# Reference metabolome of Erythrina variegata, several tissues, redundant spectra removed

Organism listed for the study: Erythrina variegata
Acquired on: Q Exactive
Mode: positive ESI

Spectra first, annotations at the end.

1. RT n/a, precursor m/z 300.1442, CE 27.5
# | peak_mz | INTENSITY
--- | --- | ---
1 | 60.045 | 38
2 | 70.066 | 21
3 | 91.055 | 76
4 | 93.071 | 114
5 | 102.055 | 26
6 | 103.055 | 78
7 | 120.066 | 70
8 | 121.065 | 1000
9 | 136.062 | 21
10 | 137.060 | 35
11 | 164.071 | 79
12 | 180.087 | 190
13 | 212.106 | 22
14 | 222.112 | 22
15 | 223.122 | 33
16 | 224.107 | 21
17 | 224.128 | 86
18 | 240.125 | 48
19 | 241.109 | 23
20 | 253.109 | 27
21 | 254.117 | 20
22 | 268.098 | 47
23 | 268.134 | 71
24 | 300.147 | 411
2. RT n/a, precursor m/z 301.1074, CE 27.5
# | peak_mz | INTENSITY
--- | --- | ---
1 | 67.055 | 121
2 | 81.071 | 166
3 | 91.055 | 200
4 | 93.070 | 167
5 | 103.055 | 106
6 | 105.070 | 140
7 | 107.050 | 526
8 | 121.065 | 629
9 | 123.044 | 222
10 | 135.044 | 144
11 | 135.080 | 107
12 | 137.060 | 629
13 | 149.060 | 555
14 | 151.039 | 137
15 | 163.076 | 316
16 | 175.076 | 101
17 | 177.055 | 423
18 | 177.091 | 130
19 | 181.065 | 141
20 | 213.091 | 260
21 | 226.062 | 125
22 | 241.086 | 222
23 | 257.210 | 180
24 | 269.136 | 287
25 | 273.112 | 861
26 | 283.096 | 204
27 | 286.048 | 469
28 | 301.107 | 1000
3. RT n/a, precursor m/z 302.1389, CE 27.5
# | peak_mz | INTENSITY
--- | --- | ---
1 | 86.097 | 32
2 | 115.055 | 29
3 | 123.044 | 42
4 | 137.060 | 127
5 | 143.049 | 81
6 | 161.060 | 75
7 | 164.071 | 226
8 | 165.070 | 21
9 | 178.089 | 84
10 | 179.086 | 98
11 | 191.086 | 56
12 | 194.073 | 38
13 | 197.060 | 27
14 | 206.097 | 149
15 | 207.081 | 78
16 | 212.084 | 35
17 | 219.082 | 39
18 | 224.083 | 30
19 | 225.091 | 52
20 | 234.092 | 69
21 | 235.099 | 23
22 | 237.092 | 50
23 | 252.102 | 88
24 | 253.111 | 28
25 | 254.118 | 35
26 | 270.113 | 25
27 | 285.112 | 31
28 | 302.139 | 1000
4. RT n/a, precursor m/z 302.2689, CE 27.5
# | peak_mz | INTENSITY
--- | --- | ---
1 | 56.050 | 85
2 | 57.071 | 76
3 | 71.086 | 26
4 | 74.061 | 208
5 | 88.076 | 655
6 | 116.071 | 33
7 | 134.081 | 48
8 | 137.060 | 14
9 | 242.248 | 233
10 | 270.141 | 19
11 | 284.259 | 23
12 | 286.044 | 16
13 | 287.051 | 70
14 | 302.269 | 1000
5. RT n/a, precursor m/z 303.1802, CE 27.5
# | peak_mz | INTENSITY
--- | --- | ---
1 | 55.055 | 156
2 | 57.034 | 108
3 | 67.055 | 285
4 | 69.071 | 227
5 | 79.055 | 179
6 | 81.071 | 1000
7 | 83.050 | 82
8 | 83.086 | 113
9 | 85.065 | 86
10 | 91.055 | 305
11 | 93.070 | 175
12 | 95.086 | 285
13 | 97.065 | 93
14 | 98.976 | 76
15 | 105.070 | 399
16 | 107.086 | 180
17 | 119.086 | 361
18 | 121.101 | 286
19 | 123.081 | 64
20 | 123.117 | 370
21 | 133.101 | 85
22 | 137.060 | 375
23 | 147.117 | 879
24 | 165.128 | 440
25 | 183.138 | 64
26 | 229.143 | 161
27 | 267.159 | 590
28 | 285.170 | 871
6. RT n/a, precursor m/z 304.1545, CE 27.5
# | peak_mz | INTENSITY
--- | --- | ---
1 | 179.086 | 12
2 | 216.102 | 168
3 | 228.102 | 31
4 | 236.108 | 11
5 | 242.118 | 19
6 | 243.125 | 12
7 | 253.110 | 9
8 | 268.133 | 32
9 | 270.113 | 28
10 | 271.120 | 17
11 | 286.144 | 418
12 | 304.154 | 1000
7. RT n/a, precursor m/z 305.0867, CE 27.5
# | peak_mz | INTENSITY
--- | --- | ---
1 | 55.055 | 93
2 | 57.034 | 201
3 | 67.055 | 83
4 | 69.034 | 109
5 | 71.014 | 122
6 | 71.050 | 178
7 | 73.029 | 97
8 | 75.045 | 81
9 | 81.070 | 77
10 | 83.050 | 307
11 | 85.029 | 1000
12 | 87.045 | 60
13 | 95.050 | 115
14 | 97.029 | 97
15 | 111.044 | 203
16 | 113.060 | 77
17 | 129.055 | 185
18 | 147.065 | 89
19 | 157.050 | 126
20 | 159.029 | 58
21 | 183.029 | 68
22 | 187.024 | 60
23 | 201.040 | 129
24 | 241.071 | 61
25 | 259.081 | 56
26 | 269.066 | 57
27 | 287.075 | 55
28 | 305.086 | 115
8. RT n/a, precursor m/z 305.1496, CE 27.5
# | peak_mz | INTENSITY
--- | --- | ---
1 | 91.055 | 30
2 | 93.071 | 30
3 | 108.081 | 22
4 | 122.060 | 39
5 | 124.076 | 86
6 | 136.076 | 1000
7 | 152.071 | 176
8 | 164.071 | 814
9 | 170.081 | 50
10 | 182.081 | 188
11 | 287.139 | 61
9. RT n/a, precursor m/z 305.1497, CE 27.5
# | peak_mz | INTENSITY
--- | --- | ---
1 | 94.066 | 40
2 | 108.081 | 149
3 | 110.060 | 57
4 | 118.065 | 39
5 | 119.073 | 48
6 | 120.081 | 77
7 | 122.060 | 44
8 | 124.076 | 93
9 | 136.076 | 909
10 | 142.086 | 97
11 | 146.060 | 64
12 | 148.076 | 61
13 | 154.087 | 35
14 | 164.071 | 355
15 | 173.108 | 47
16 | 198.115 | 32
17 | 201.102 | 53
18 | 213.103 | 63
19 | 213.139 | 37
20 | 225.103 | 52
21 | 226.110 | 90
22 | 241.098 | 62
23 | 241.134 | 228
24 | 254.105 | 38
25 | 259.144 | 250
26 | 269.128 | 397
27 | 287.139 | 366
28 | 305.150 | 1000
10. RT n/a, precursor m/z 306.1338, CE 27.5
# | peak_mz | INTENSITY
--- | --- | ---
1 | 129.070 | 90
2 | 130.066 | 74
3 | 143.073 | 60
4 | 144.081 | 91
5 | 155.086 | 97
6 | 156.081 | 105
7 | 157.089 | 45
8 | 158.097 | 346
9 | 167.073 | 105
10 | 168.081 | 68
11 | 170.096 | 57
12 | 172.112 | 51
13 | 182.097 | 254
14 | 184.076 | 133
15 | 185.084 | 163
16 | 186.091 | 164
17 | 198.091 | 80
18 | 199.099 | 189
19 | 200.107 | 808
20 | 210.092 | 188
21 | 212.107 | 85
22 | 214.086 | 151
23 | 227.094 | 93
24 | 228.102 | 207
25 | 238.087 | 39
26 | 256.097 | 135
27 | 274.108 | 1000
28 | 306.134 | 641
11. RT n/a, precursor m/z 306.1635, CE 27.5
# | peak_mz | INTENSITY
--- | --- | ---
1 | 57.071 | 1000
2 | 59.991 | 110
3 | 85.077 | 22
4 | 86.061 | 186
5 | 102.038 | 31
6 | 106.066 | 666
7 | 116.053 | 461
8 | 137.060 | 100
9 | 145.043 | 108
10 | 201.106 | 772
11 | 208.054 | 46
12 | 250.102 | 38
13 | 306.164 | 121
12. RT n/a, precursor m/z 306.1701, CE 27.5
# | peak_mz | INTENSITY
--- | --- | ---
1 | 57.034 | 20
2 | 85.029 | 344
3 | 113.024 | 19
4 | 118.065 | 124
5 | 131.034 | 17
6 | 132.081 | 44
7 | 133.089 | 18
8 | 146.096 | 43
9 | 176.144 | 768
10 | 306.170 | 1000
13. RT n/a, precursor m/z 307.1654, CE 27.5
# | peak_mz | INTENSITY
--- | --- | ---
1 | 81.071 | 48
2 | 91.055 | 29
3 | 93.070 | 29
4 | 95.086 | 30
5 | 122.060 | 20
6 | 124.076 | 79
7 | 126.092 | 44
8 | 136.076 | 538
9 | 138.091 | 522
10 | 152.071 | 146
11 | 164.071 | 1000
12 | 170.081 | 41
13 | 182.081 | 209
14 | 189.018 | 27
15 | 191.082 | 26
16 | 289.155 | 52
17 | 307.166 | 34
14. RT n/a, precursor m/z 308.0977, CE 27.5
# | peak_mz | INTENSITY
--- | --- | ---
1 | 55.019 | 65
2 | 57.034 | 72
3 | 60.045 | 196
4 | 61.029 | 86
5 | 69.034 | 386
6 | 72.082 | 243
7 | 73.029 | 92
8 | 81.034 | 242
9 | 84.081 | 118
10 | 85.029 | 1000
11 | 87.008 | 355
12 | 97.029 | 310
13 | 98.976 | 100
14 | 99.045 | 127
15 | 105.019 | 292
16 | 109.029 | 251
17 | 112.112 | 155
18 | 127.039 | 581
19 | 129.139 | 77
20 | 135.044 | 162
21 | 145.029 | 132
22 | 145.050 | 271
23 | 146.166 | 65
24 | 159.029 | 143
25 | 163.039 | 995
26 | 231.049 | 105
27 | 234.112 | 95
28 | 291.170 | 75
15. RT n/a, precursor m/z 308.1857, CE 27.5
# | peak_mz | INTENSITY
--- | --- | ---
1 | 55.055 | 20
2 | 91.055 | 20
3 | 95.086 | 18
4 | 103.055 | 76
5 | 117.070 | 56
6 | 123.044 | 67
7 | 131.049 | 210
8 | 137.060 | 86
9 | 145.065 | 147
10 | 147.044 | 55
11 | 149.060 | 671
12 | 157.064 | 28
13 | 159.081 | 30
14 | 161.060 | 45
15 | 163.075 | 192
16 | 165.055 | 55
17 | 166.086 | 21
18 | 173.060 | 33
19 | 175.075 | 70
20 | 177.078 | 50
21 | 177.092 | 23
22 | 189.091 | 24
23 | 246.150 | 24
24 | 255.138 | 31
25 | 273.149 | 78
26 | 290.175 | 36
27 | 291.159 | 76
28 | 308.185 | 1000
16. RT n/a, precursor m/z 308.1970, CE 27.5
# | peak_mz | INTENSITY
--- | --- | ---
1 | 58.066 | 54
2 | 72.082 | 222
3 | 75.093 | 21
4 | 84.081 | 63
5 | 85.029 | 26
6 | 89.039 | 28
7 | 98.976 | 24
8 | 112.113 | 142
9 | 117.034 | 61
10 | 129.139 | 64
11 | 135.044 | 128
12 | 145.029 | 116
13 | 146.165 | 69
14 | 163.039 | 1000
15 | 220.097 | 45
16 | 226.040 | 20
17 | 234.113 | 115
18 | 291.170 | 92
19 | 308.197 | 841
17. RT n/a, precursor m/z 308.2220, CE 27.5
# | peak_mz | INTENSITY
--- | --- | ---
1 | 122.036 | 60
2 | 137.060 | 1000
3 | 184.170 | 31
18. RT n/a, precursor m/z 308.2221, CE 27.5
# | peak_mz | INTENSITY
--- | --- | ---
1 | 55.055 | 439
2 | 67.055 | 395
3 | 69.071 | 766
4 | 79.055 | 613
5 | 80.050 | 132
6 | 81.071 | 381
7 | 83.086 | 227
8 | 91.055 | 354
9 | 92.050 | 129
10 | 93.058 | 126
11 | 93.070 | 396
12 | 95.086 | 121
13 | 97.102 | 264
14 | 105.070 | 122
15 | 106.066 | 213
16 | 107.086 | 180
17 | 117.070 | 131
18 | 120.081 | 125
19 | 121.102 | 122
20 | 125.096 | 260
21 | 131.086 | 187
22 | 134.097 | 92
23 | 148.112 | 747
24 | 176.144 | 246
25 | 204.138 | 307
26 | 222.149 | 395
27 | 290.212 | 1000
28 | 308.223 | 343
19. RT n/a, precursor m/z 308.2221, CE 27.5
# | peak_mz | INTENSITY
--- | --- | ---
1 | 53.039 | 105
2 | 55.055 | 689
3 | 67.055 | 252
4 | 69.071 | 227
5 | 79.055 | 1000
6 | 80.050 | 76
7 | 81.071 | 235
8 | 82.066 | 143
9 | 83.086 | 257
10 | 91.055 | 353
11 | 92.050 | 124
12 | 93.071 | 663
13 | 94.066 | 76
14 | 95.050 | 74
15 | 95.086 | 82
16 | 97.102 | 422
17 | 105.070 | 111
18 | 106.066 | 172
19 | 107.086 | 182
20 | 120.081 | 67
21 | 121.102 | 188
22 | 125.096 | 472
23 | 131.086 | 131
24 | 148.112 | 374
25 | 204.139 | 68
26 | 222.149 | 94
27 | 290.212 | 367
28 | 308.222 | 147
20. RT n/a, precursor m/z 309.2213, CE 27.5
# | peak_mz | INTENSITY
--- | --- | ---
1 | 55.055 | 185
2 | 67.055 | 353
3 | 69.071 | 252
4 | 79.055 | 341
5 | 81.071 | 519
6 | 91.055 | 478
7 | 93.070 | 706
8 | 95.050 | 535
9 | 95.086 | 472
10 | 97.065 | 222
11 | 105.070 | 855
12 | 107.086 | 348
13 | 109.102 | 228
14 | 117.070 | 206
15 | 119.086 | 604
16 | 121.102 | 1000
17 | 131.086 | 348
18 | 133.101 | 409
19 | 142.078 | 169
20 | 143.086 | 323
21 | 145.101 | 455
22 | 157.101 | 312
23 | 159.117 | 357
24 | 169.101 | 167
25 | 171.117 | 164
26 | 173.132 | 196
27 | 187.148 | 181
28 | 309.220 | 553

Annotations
1 (300.1442): Likely formula C14H21NO6 ([M+H]+, ion C14H22NO6+).
Peak assignments: 91.055: C7H7+; 93.071: C7H9+; 103.055: C8H7+; 120.066: C4H10NO3+; 121.065: C8H9O+; 164.071: C9H10NO2+; 180.087: C6H14NO5+; 224.128: C12H18NO3+ (C2H4O3 lost); 300.147: C14H22NO6+ precursor
2 (301.1074): Likely formula C17H16O5 ([M+H]+, ion C17H17O5+).
Chance of each structure for C17H16O5 [M+H]+: COc1cc(C=Cc2cc(C=O)c(O)c(OC)c2)ccc1O (0.06); COc1cc(C=Cc2cc(C=O)cc(OC)c2O)ccc1O (in silico) (0.04); other (0.90)
Peak assignments: 67.055: C5H7+; 81.071: C6H9+; 91.055: C7H7+; 93.070: C7H9+; 103.055: C8H7+; 105.070: C8H9+; 107.050: C7H7O+; 121.065: C8H9O+; 123.044: C7H7O2+; 135.044: C8H7O2+; 135.080: C9H11O+; 137.060: C8H9O2+; 149.060: C9H9O2+; 151.039: C8H7O3+; 163.076: C10H11O2+; 175.076: C11H11O2+; 177.055: C10H9O3+; 177.091: C11H13O2+; 181.065: C13H9O+; 213.091: C14H13O2+ (C3H4O3 lost); 226.062: C14H10O3+•; 241.086: C15H13O3+ (C2H4O2 lost); 273.112: C16H17O4+ (CO lost); 283.096: C17H15O4+ (H2O lost); 301.107: C17H17O5+ precursor
3 (302.1389): Likely formula C17H19NO4 ([M+H]+, ion C17H20NO4+).
Chance of each structure for C17H19NO4 [M+H]+: COc1cc(CC2NCCc3cc(O)c(O)cc32)ccc1O (0.10); 6-O-Methylnorlaudanosoline, COc1cc2c(cc1O)C(Cc1ccc(O)c(O)c1)NCC2 (0.06); Oc1cc2c(cc1O)C(C1=CC3OCCOC3C=C1)NCC2 (0.06); COc1cc2c(cc1O)CCNC2Cc1ccc(O)c(O)c1 (0.05); COc1ccc(CC2NCCc3cc(O)c(O)cc32)cc1O (in silico) (0.04); other (0.69)
Peak assignments: 86.097: C5H12N+; 115.055: C9H7+; 123.044: C7H7O2+; 137.060: C8H9O2+; 143.049: C10H7O+; 161.060: C10H9O2+; 164.071: C9H10NO2+; 165.070: C13H9+; 179.086: C14H11+; 191.086: C15H11+; 194.073: C14H10O+•; 197.060: C13H9O2+; 206.097: C15H12N+ (C2H8O4 lost); 207.081: C15H11O+ (C2H9NO3 lost); 212.084: C14H12O2+•; 219.082: C16H11O+ (CH9NO3 lost); 224.083: C15H12O2+•; 225.091: C15H13O2+ (C2H7NO2 lost); 234.092: C16H12NO+ (CH8O3 lost); 235.099: C16H13NO+•; 237.092: C16H13O2+ (CH7NO2 lost); 252.102: C16H14NO2+ (CH6O2 lost); 253.111: C16H15NO2+•; 254.118: C16H16NO2+ (CH4O2 lost); 270.113: C16H16NO3+ (CH4O lost); 285.112: C17H17O4+ (NH3 lost); 302.139: C17H20NO4+ precursor
4 (302.2689): The ion is C17H36NO3+.
Peak assignments: 56.050: C3H6N+; 57.071: C4H9+; 74.061: C3H8NO+; 88.076: C4H10NO+; 116.071: C5H10NO2+; 134.081: C5H12NO3+; 242.248: C15H32NO+ (C2H4O2 lost); 302.269: C17H36NO3+ precursor
5 (303.1802): Likely formula C15H26O6 ([M+H]+, ion C15H27O6+).
Peak assignments: 55.055: C4H7+; 57.034: C3H5O+; 67.055: C5H7+; 69.071: C5H9+; 79.055: C6H7+; 81.071: C6H9+; 83.050: C5H7O+; 83.086: C6H11+; 85.065: C5H9O+; 91.055: C7H7+; 93.070: C7H9+; 95.086: C7H11+; 97.065: C6H9O+; 105.070: C8H9+; 107.086: C8H11+; 119.086: C9H11+; 121.101: C9H13+; 123.081: C8H11O+; 123.117: C9H15+; 133.101: C10H13+; 137.060: C8H9O2+; 147.117: C11H15+; 165.128: C11H17O+; 183.138: C11H19O2+; 229.143: C12H21O4+ (C3H6O2 lost); 267.159: C15H23O4+ (2 H2O lost); 285.170: C15H25O5+ (H2O lost)
6 (304.1545): Likely formula C17H21NO4 ([M+H]+, ion C17H22NO4+).
Chance of each structure for C17H21NO4 [M+H]+: COc1ccc2c(c1O)C13CCNC(C2)C1(O)CCC(=O)C3 (0.14); nor-6-Oxycodol, COc1ccc2c3c1OC1C(O)CCC4(O)C(C2)NCCC314 (0.10); other (0.76)
Peak assignments: 216.102: C13H14NO2+ (C4H8O2 lost); 228.102: C14H14NO2+ (C3H8O2 lost); 242.118: C15H16NO2+ (C2H6O2 lost); 268.133: C17H18NO2+ (2 H2O lost); 270.113: C16H16NO3+ (CH6O lost); 286.144: C17H20NO3+ (H2O lost); 304.154: C17H22NO4+ precursor
7 (305.0867): The ion is C12H17O9+.
Peak assignments: 55.055: C4H7+; 57.034: C3H5O+; 67.055: C5H7+; 69.034: C4H5O+; 71.014: C3H3O2+; 71.050: C4H7O+; 73.029: C3H5O2+; 75.045: C3H7O2+; 81.070: C6H9+; 83.050: C5H7O+; 85.029: C4H5O2+; 87.045: C4H7O2+; 95.050: C6H7O+; 97.029: C5H5O2+; 111.044: C6H7O2+; 113.060: C6H9O2+; 129.055: C6H9O3+; 147.065: C6H11O4+; 157.050: C7H9O4+; 159.029: C6H7O5+; 183.029: C8H7O5+; 187.024: C7H7O6+; 201.040: C8H9O6+; 241.071: C11H13O6+ (CH2O2 + H2O lost); 259.081: C11H15O7+ (CH2O2 lost); 269.066: C12H13O7+ (2 H2O lost); 305.086: C12H17O9+ precursor
8 (305.1496): The ion is C16H21N2O4+. Likely class: Pyridines and derivatives.
Peak assignments: 124.076: C7H10NO+; 136.076: C8H10NO+; 152.071: C8H10NO2+; 164.071: C9H10NO2+; 170.081: C8H12NO3+; 182.081: C9H12NO3+; 287.139: C16H19N2O3+ (H2O lost)
9 (305.1497): Likely formula C16H20N2O4 ([M+H]+, ion C16H21N2O4+).
Peak assignments: 94.066: C6H8N+; 108.081: C7H10N+; 110.060: C6H8NO+; 118.065: C8H8N+; 120.081: C8H10N+; 122.060: C7H8NO+; 124.076: C7H10NO+; 136.076: C8H10NO+; 142.086: C7H12NO2+; 146.060: C9H8NO+; 148.076: C9H10NO+; 164.071: C9H10NO2+; 173.108: C11H13N2+; 201.102: C12H13N2O+; 213.103: C13H13N2O+ (C3H8O3 lost); 213.139: C14H17N2+ (C2H4O4 lost); 225.103: C14H13N2O+ (C2H8O3 lost); 241.098: C14H13N2O2+ (C2H8O2 lost); 241.134: C15H17N2O+ (CH2O2 + H2O lost); 259.144: C15H19N2O2+ (CH2O2 lost); 269.128: C16H17N2O2+ (2 H2O lost); 287.139: C16H19N2O3+ (H2O lost); 305.150: C16H21N2O4+ precursor
10 (306.1338): Likely formula C16H19NO5 ([M+H]+, ion C16H20NO5+).
Chance of each structure for C16H19NO5 [M+H]+: COC1C=CC2=CC(=O)N3CCC4(O)COC(=O)CC4C23C1 (0.21); COC1C=CC2=CC(=O)N3CCC4(CO4)C(CC(=O)O)C23C1 (0.08); other (0.71)
Peak assignments: 129.070: C10H9+; 130.066: C9H8N+; 144.081: C10H10N+; 155.086: C12H11+; 156.081: C11H10N+; 158.097: C11H12N+; 167.073: C12H9N+•; 168.081: C12H10N+; 170.096: C12H12N+; 172.112: C12H14N+; 182.097: C13H12N+; 184.076: C12H10NO+; 185.084: C12H11NO+•; 186.091: C12H12NO+; 198.091: C13H12NO+; 199.099: C13H13NO+•; 200.107: C13H14NO+; 210.092: C14H12NO+ (C2H8O4 lost); 212.107: C14H14NO+ (C2H6O4 lost); 214.086: C13H12NO2+ (C3H8O3 lost); 228.102: C14H14NO2+ (C2H6O3 lost); 256.097: C15H14NO3+ (CH6O2 lost); 274.108: C15H16NO4+ (CH4O lost); 306.134: C16H20NO5+ precursor
11 (306.1635): [M+H]+, C16H23N3OS, CC(C)N1C(=O)N(c2ccccc2)CSC1=NC(C)(C)C, buprofezin [level 2].
Peak assignments: 57.071: C4H9+ (*C(C)(C)C); 59.991: CH2NS+; 85.077: C4H9N2+; 86.061: C4H8NO+; 102.038: C4H8NS+; 106.066: C7H8N+; 116.053: C5H10NS+; 145.043: C5H9N2OS+; 201.106: C9H17N2OS+; 208.054: C9H10N3OS+ (C7H14 lost); 250.102: C12H16N3OS+ (*N=C1SCN(c2ccccc2)C(=O)N1C(C)C); 306.164: C16H24N3OS+ precursor
12 (306.1701): The ion is C17H24NO4+.
Peak assignments: 85.029: C4H5O2+; 118.065: C8H8N+; 132.081: C9H10N+; 146.096: C10H12N+; 176.144: C12H18N+; 306.170: C17H24NO4+ precursor
13 (307.1654): Best ion formula, uncertain: C16H23N2O4+.
Peak assignments: 81.071: C6H9+; 124.076: C7H10NO+; 126.092: C7H12NO+; 136.076: C8H10NO+; 138.091: C8H12NO+; 152.071: C8H10NO2+; 164.071: C9H10NO2+; 170.081: C8H12NO3+; 182.081: C9H12NO3+; 289.155: C16H21N2O3+ (H2O lost); 307.166: C16H23N2O4+ precursor
14 (308.0977): Best ion formula, uncertain: C11H18NO9+.
Peak assignments: 55.019: C3H3O+; 57.034: C3H5O+; 61.029: C2H5O2+; 69.034: C4H5O+; 73.029: C3H5O2+; 81.034: C5H5O+; 85.029: C4H5O2+; 87.008: C3H3O3+; 97.029: C5H5O2+; 99.045: C5H7O2+; 105.019: C3H5O4+; 109.029: C6H5O2+; 127.039: C6H7O3+; 135.044: C8H7O2+; 145.029: C9H5O2+; 145.050: C6H9O4+; 159.029: C6H7O5+; 163.039: C9H7O3+; 231.049: C9H11O7+ (C2H7NO2 lost)
15 (308.1857): The ion is C17H26NO4+.
Peak assignments: 103.055: C8H7+; 117.070: C9H9+; 123.044: C7H7O2+; 131.049: C9H7O+; 137.060: C8H9O2+; 145.065: C10H9O+; 147.044: C9H7O2+; 149.060: C9H9O2+; 157.064: C11H9O+; 159.081: C11H11O+; 161.060: C10H9O2+; 163.075: C10H11O2+; 165.055: C9H9O3+; 175.075: C11H11O2+; 255.138: C17H19O2+ (2 H2O + NH3 lost); 273.149: C17H21O3+ (H2O + NH3 lost); 290.175: C17H24NO3+ (H2O lost); 291.159: C17H23O4+ (NH3 lost); 308.185: C17H26NO4+ precursor
16 (308.1970): Likely formula C16H25N3O3 ([M+H]+, ion C16H26N3O3+).
Chance of each structure for C16H25N3O3 [M+H]+: NCCCNCCCCNC(=O)C=Cc1ccc(O)c(O)c1 (in silico) (0.19); N-caffeoylspermidine, NCCCCNCCCNC(=O)C=Cc1ccc(O)c(O)c1 (0.12); other (0.69)
Peak assignments: 58.066: C3H8N+; 72.082: C4H10N+; 84.081: C5H10N+; 112.113: C7H14N+; 117.034: C8H5O+; 129.139: C7H17N2+; 135.044: C8H7O2+; 145.029: C9H5O2+; 146.165: C7H20N3+; 163.039: C9H7O3+; 220.097: C12H14NO3+ (C4H12N2 lost); 234.113: C13H16NO3+ (C3H10N2 lost); 291.170: C16H23N2O3+ (NH3 lost); 308.197: C16H26N3O3+ precursor
17 (308.2220): Dihydrocapsaicin, C18H29NO3, [M+H]+, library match (level 2). SMILES COc1cc(CNC(=O)CCCCCCC(C)C)ccc1O The spectrum does not separate it from n-vanillyldecanamide (CCCCCCCCCC(=O)NCc1ccc(O)c(OC)c1).
Peak assignments: 137.060: C8H9O2+; 184.170: C11H22NO+
18 (308.2221): The ion is C18H30NO3+.
Peak assignments: 55.055: C4H7+; 67.055: C5H7+; 69.071: C5H9+; 79.055: C6H7+; 80.050: C5H6N+; 81.071: C6H9+; 83.086: C6H11+; 91.055: C7H7+; 92.050: C6H6N+; 93.058: C6H7N+•; 93.070: C7H9+; 95.086: C7H11+; 97.102: C7H13+; 105.070: C8H9+; 106.066: C7H8N+; 107.086: C8H11+; 117.070: C9H9+; 120.081: C8H10N+; 121.102: C9H13+; 125.096: C8H13O+; 131.086: C10H11+; 134.097: C9H12N+; 148.112: C10H14N+; 176.144: C12H18N+; 204.138: C13H18NO+; 222.149: C13H20NO2+ (C5H10O lost); 290.212: C18H28NO2+ (H2O lost); 308.223: C18H30NO3+ precursor
19 (308.2221): The ion is C18H30NO3+.
Peak assignments: 53.039: C4H5+; 55.055: C4H7+; 67.055: C5H7+; 69.071: C5H9+; 79.055: C6H7+; 80.050: C5H6N+; 81.071: C6H9+; 82.066: C5H8N+; 83.086: C6H11+; 91.055: C7H7+; 92.050: C6H6N+; 93.071: C7H9+; 94.066: C6H8N+; 95.050: C6H7O+; 95.086: C7H11+; 97.102: C7H13+; 105.070: C8H9+; 106.066: C7H8N+; 107.086: C8H11+; 120.081: C8H10N+; 121.102: C9H13+; 125.096: C8H13O+; 131.086: C10H11+; 148.112: C10H14N+; 204.139: C13H18NO+; 222.149: C13H20NO2+ (C5H10O lost); 290.212: C18H28NO2+ (H2O lost); 308.222: C18H30NO3+ precursor
20 (309.2213): The ion is C22H29O+.
Chance of each structure: CC(C=CC=C(C)C=CC1C(C)=CC(O)CC1(C)C)=CC=CC=O as [M+H-H2O]+ (0.19); CC(C=CC=C(C)C=CC=CC1=C(C)C=CCC1(C)C)=CC=O as [M+H]+ (0.11); 2,6,11,15-tetramethyloctadeca-2,4,6,8,10,12,14,16-octaenal, CC=CC(C)=CC=CC(C)=CC=CC=C(C)C=CC=C(C)C=O as [M+H]+ (0.04); other (0.66)
Peak assignments: 55.055: C4H7+; 67.055: C5H7+; 69.071: C5H9+; 79.055: C6H7+; 81.071: C6H9+; 91.055: C7H7+; 93.070: C7H9+; 95.050: C6H7O+; 95.086: C7H11+; 97.065: C6H9O+; 105.070: C8H9+; 107.086: C8H11+; 109.102: C8H13+; 117.070: C9H9+; 119.086: C9H11+; 121.102: C9H13+; 131.086: C10H11+; 133.101: C10H13+; 142.078: C11H10+•; 143.086: C11H11+; 145.101: C11H13+; 157.101: C12H13+; 159.117: C12H15+; 169.101: C13H13+; 171.117: C13H15+; 173.132: C13H17+; 187.148: C14H19+; 309.220: C22H29O+ precursor
